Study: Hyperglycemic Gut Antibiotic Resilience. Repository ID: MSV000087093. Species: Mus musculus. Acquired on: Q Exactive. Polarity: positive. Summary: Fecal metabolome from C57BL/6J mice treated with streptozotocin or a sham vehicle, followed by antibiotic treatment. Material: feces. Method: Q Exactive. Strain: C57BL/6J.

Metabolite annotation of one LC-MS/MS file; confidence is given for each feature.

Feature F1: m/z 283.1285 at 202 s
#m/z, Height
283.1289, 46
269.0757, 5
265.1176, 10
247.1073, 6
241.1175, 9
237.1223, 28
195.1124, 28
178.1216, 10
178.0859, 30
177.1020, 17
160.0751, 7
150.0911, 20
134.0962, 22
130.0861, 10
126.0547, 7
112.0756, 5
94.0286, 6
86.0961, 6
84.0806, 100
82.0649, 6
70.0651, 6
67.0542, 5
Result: Ion C13H19N2O5+, likely [M+H]+ of C13H18N2O5; structure open. Likely class: Carboxylic acids and derivatives.
Peak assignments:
67.0542 = C5H7+
70.0651 = C4H8N+
82.0649 = C5H8N+
84.0806 = C5H10N+ (C8H9NO5 lost)
86.0961 = C5H12N+ (C8H7NO5 lost)
94.0286 = C5H4NO+ (C8H15NO4 lost)
112.0756 = C6H10NO+ (C7H9NO4 lost)
126.0547 = C6H8NO2+ (C7H11NO3 lost)
130.0861 = C6H12NO2+ (C7H7NO3 lost)
134.0962 = C9H12N+ (C4H7NO5 lost)
150.0911 = C9H12NO+ (C4H7NO4 lost)
160.0751 = C10H10NO+ (C3H9NO4 lost)
177.1020 = C10H13N2O+ (C3H6O4 lost)
178.0859 = C10H12NO2+ (C3H7NO3 lost)
178.1216 = C11H16NO+ (C2H3NO4 lost)
195.1124 = C10H15N2O2+ (C3H4O3 lost)
237.1223 = C12H17N2O3+ (CH2O2 lost)
241.1175 = C11H17N2O4+ (C2H2O lost)
247.1073 = C13H15N2O3+ (2 H2O lost)
265.1176 = C13H17N2O4+ (H2O lost)
283.1289 = precursor

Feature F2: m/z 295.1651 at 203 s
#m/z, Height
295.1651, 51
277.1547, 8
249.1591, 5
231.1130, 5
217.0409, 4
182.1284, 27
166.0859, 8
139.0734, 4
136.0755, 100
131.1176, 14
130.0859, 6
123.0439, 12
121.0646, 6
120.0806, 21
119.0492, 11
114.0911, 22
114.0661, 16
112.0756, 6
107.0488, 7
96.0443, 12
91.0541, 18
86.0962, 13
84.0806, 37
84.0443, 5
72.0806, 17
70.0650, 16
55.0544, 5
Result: Tentative composition C15H23N2O4+.
Peak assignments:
55.0544 = C4H7+
70.0650 = C4H8N+
72.0806 = C4H10N+
84.0443 = C4H6NO+
84.0806 = C5H10N+
86.0962 = C5H12N+
91.0541 = C7H7+
96.0443 = C5H6NO+ (C10H17NO3 lost)
107.0488 = C7H7O+ (C8H16N2O3 lost)
112.0756 = C6H10NO+ (C9H13NO3 lost)
114.0911 = C6H12NO+ (C9H11NO3 lost)
119.0492 = C8H7O+ (C7H16N2O3 lost)
120.0806 = C8H10N+ (C7H13NO4 lost)
121.0646 = C8H9O+ (C7H14N2O3 lost)
123.0439 = C7H7O2+ (C8H16N2O2 lost)
130.0859 = C6H12NO2+ (C9H11NO2 lost)
131.1176 = C6H15N2O+ (C9H8O3 lost)
136.0755 = C8H10NO+ (C7H13NO3 lost)
166.0859 = C9H12NO2+ (C6H11NO2 lost)
231.1130 = C13H15N2O2+ (C2H8O2 lost)
249.1591 = C14H21N2O2+ (CH2O2 lost)
277.1547 = C15H21N2O3+ (H2O lost)
295.1651 = precursor

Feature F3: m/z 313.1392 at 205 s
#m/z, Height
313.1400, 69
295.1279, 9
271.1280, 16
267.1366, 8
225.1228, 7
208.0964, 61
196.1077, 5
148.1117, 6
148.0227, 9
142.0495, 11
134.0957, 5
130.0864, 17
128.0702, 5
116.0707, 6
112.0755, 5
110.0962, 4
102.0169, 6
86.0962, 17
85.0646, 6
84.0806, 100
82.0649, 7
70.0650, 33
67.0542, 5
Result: Ion C14H21N2O6+, likely [M+H]+ of C14H20N2O6; structure open. Likely class: Carboxylic acids and derivatives.
Structure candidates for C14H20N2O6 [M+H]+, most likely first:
5% CC(=O)NC(CCCCNC=C1C(=O)CCOC1=O)C(=O)O (in silico)
5% CC(=O)NC(CCCCn1cc(O)c(=O)cc1CO)C(=O)O (in silico)
90% other
Peak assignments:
67.0542 = C5H7+
70.0650 = C4H8N+
82.0649 = C5H8N+
84.0806 = C5H10N+
85.0646 = C5H9O+
86.0962 = C5H12N+
110.0962 = C7H12N+
112.0755 = C6H10NO+
116.0707 = C5H10NO2+ (C9H11NO4 lost)
128.0702 = C6H10NO2+ (C8H11NO4 lost)
130.0864 = C6H12NO2+ (C8H9NO4 lost)
134.0957 = C9H12N+ (C5H9NO6 lost)
142.0495 = C6H8NO3+ (C8H13NO3 lost)
148.1117 = C10H14N+ (C4H7NO6 lost)
208.0964 = C11H14NO3+ (C3H7NO3 lost)
225.1228 = C11H17N2O3+ (C3H4O3 lost)
271.1280 = C12H19N2O5+ (C2H2O lost)
295.1279 = C14H19N2O5+ (H2O lost)
313.1400 = precursor

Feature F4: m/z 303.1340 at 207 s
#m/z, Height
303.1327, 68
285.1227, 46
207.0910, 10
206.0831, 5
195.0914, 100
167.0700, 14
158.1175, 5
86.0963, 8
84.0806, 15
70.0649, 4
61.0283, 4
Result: Ion formula C16H19N2O4+; adduct and structure open.
Peak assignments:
61.0283 = C2H5O2+
70.0649 = C4H8N+
84.0806 = C5H10N+
86.0963 = C5H12N+
167.0700 = C9H11O3+ (C7H8N2O lost)
195.0914 = C13H11N2+ (C3H8O4 lost)
207.0910 = C14H11N2+ (C2H8O4 lost)
285.1227 = C16H17N2O3+ (H2O lost)
303.1327 = precursor

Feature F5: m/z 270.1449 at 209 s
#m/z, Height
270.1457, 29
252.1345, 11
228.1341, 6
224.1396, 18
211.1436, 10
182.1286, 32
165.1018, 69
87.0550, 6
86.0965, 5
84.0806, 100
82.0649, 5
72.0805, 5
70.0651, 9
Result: Tentative composition C12H20N3O4+.
Peak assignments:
70.0651 = C4H8N+
72.0805 = C4H10N+ (C8H10N2O4 lost)
82.0649 = C5H8N+ (C7H12N2O4 lost)
84.0806 = C5H10N+ (C7H10N2O4 lost)
86.0965 = C5H12N+ (C7H8N2O4 lost)
87.0550 = C3H7N2O+ (C9H13NO3 lost)
165.1018 = C9H13N2O+ (C3H7NO3 lost)
182.1286 = C9H16N3O+ (C3H4O3 lost)
211.1436 = C11H19N2O2+ (CHNO2 lost)
224.1396 = C11H18N3O2+ (CH2O2 lost)
228.1341 = C10H18N3O3+ (C2H2O lost)
252.1345 = C12H18N3O3+ (H2O lost)
270.1457 = precursor
